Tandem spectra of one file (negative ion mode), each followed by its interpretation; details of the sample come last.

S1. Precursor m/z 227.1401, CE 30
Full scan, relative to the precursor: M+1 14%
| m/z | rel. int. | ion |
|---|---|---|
| 227.1401 | 999 | C11H19N2O3- (precursor) |
| 114.0560 | 637 | C5H8NO2- loss of C6H11NO |
| 183.1142 | 295 | C9H15N2O2- loss of C2H4O |
| 82.0662 | 262 | C5H8N- loss of C6H11NO3 |
| 140.0718 | 252 | C7H10NO2- loss of C4H9NO |
| 113.0356 | 230 | C4H5N2O2- loss of C7H14O |
| 210.0770 | 107 |  |
| 156.1032 | 102 | C8H14NO2- loss of C3H5NO |
| 109.0171 | 100 | C5H3NO2-• |
| 84.0817 | 88 | C5H10N- loss of C6H9NO3 |
| 112.0767 | 87 | C6H10NO- loss of C5H9NO2 |
| 166.0875 | 78 | C9H12NO2- loss of C2H7NO |
| 183.1502 | 77 | C10H19N2O- loss of CO2 |
| 114.0924 | 42 | C6H12NO- loss of C5H7NO2 |
| 98.0611 | 36 | C5H8NO- loss of C6H11NO2 |
| 126.0436 | 20 |  |
| 138.0928 | 20 |  |
Identity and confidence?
Ion formula C11H19N2O3-; adduct and structure open. Likely class: Carboxylic acids and derivatives. Possibly formed in the source. Estimated probability 1.00. Retention 187 s.

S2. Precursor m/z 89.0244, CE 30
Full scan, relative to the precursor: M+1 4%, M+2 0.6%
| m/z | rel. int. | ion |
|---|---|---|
| 89.0244 | 999 | C3H5O3- (precursor) |
| 43.0189 | 134 | C2H3O- loss of CH2O2 |
| 41.0033 | 16 | C2HO- loss of CH4O2 |
| 71.0136 | 11 | C3H3O2- loss of H2O |
| 59.0139 | 11 | C2H3O2- loss of CH2O |
Identity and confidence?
Ion formula C3H5O3-; adduct and structure open. Possibly formed in the source. Estimated probability 1.00. Retention 187 s.

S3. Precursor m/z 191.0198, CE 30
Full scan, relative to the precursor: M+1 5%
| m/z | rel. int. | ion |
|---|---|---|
| 111.0087 | 999 | C5H3O3- loss of CH4O4 |
| 87.0087 | 381 | C3H3O3- loss of C3H4O4 |
| 85.0295 | 257 | C4H5O2- loss of C2H2O5 |
| 191.0196 | 156 | C6H7O7- (precursor) |
| 102.9487 | 153 |  |
| 129.0196 | 92 | C5H5O4- loss of CH2O3 |
| 57.0345 | 46 | C3H5O- loss of C3H2O6 |
| 146.9385 | 43 |  |
Which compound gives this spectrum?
Citric acid, C6H8O7, [M-H]-, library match (level 2). SMILES O=C(O)CC(O)(CC(=O)O)C(=O)O. Retention 187 s.

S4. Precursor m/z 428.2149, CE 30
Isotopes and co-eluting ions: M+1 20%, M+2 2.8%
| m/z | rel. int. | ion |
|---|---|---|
| 110.0247 | 999 | C5H4NO2- |
| 258.1096 | 577 | C10H16N3O5- loss of C8H14N2O2 |
| 88.0404 | 548 | C3H6NO2- |
| 259.1130 | 449 |  |
| 214.1199 | 217 | C9H16N3O3- |
| 428.2144 | 215 | C18H30N5O7- (precursor) |
| 111.0283 | 210 |  |
| 215.1232 | 127 |  |
| 169.0985 | 96 | C8H13N2O2- |
| 145.0620 | 82 | C5H9N2O3- |
| 171.0415 | 69 | C6H7N2O4- |
| 127.0513 | 66 | C5H7N2O2- |
| 228.1353 | 61 | C10H18N3O3- |
| 130.0510 | 60 | C5H8NO3- |
| 411.2060 | 59 |  |
| 128.0352 | 57 | C5H6NO3- |
| 89.0437 | 51 |  |
| 169.0619 | 45 | C7H9N2O3- |
| 229.1385 | 45 |  |
| 253.0835 | 43 | C11H13N2O5- loss of C7H17N3O2 |
| 74.0247 | 42 | C2H4NO2- |
| 226.9524 | 41 |  |
| 129.0668 | 40 |  |
| 73.0408 | 37 |  |
| 158.0938 | 36 |  |
| 187.1093 | 35 |  |
| 201.0872 | 34 |  |
| 187.0721 | 34 |  |
| 283.1473 | 34 |  |
| 186.1249 | 33 |  |
| 186.0886 | 33 |  |
| 170.1031 | 31 |  |
| 197.1135 | 30 |  |
| 278.1689 | 30 |  |
Annotation?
C18H30N5O7-; most likely C18H31N5O7 as [M-H]-. No structure assigned. Estimated probability 0.97. Retention 187 s.

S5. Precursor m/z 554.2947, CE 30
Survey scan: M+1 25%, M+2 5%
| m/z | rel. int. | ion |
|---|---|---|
| 242.1147 | 999 | C10H16N3O4- |
| 554.2943 | 884 | C24H40N7O8- (precursor) |
| 255.1489 | 658 | C14H17N5-• |
| 172.1091 | 598 | C7H14N3O2- |
| 243.1179 | 586 | C19H15- |
| 73.0407 | 486 | C2H5N2O- |
| 145.0618 | 413 | C5H9N2O3- |
| 254.1507 | 392 | C12H20N3O3- |
| 127.0509 | 318 | C5H7N2O2- |
| 256.1490 | 285 |  |
| 153.0670 | 269 | C7H9N2O2- |
| 511.3166 | 263 |  |
| 537.2863 | 260 |  |
| 210.1610 | 257 | C11H20N3O- |
| 128.0356 | 227 | C5H6NO3- |
| 211.1646 | 213 |  |
| 224.1033 | 203 | C10H14N3O3- |
| 299.1352 | 188 | C12H19N4O5- |
| 198.1246 | 164 | C9H16N3O2- |
| 300.1392 | 149 |  |
| 409.2278 | 138 |  |
| 173.1126 | 137 |  |
| 126.0561 | 127 | C6H8NO2- |
| 272.1810 | 109 |  |
| 146.0649 | 105 |  |
| 399.2090 | 102 |  |
| 271.1769 | 100 | C12H23N4O3- |
| 180.1031 | 93 | C10H14NO2- |
| 187.0728 | 91 |  |
| 225.1073 | 86 |  |
| 154.0700 | 82 |  |
| 181.1051 | 78 |  |
| 354.2128 | 77 | C15H32NO8- |
| 383.2489 | 76 |  |
| 382.2471 | 74 |  |
| 126.0196 | 74 | C5H4NO3- |
Which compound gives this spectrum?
C24H40N7O8-; most likely C24H41N7O8 as [M-H]-. No structure assigned. Likely class: Polypeptides. Estimated probability 0.93. Retention 188 s.
Possible structures for C24H41N7O8 [M-H]- (probability): CC(C)C(NC(=O)CN)C(=O)NC(C(=O)NCC(=O)N1CCCC1C(=O)NC(CCC(N)=O)C(=O)O)C(C)C (in silico) (0.14) | something else (0.86)

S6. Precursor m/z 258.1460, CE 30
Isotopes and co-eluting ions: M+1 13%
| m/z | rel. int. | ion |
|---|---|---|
| 130.0874 | 999 | C6H12NO2- loss of C5H8N2O2 |
| 258.1460 | 891 | C11H20N3O4- (precursor) |
| 214.1561 | 813 | C10H20N3O2- loss of CO2 |
| 127.0514 | 320 | C5H7N2O2- loss of C6H13NO2 |
| 101.0721 | 259 | C4H9N2O- loss of C7H11NO3 |
| 143.1190 | 239 | C7H15N2O- loss of C4H5NO3 |
| 128.0354 | 115 | C5H6NO3- loss of C6H14N2O |
| 87.0563 | 40 | C3H7N2O- loss of C8H13NO3 |
What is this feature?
Ion formula C11H20N3O4-; adduct and structure open. Likely class: Carboxylic acids and derivatives. Estimated probability 1.00. Retention 188 s.

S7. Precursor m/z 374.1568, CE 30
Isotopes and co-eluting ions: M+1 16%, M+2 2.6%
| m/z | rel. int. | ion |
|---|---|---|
| 241.1195 | 999 | C11H17N2O4- loss of C4H7NO4 |
| 114.0561 | 810 | C5H8NO2- |
| 224.1404 | 266 | C11H18N3O2- loss of C4H6O6 |
| 145.0619 | 210 | C5H9N2O3- |
| 128.0353 | 205 | C5H6NO3- |
| 259.1084 | 200 | C14H15N2O3- loss of CH9NO5 |
| 210.0773 | 153 | C10H12NO4- loss of C5H12N2O4 |
| 197.1297 | 150 | C10H17N2O2- loss of C5H7NO6 |
| 153.0670 | 111 | C7H9N2O2- |
| 227.1040 | 94 | C10H15N2O4- loss of C5H9NO4 |
| 268.1308 | 87 | C12H18N3O4- loss of C3H6O4 |
| 130.0873 | 78 | C6H12NO2- |
| 356.1451 | 60 |  |
| 127.0513 | 57 | C5H7N2O2- |
| 330.1828 | 55 |  |
| 166.0874 | 52 | C9H12NO2- |
| 224.0679 | 51 | C9H10N3O4- loss of C6H14O4 |
| 197.0571 | 46 | C8H9N2O4- loss of C7H15NO4 |
| 338.1351 | 42 | C15H20N3O6- loss of 2 H2O |
| 167.0464 | 35 |  |
| 116.0717 | 33 |  |
| 109.0170 | 32 |  |
| 339.1199 | 32 |  |
Identity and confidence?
C15H24N3O8-; most likely C15H25N3O8 as [M-H]-. No structure assigned. Estimated probability 0.98. Retention 188 s.

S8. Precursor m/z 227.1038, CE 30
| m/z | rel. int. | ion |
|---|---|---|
| 183.1139 | 999 | C9H15N2O2- loss of CO2 |
| 227.1038 | 725 | C10H15N2O4- (precursor) |
| 114.0560 | 232 | C5H8NO2- loss of C5H7NO2 |
| 82.0662 | 110 | C5H8N- loss of C5H7NO4 |
| 82.0298 | 63 | C4H4NO- loss of C6H11NO3 |
| 127.0877 | 61 | C6H11N2O- loss of C4H4O3 |
| 112.0404 | 56 | C5H6NO2- loss of C5H9NO2 |
| 112.0768 | 47 | C6H10NO- loss of C4H5NO3 |
| 116.0717 | 44 | C5H10NO2- loss of C5H5NO2 |
| 84.0818 | 44 | C5H10N- loss of C5H5NO4 |
Which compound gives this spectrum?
Ion formula C10H15N2O4-; adduct and structure open. Likely class: Carboxylic acids and derivatives. Possibly formed in the source. Estimated probability 1.00. Retention 188 s.

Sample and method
Sample origin: Lacticaseibacillus casei
Mass spectrometer: Thermo Orbitrap Exploris 120
Sample metadata: method: negative ion mode, reversed phase; genotype: wild type; treatment: hydrogen peroxide oxidative stress; material: bacterial cells; medium: MRS; time: 2 hours; dose: 1.5 mM
Study: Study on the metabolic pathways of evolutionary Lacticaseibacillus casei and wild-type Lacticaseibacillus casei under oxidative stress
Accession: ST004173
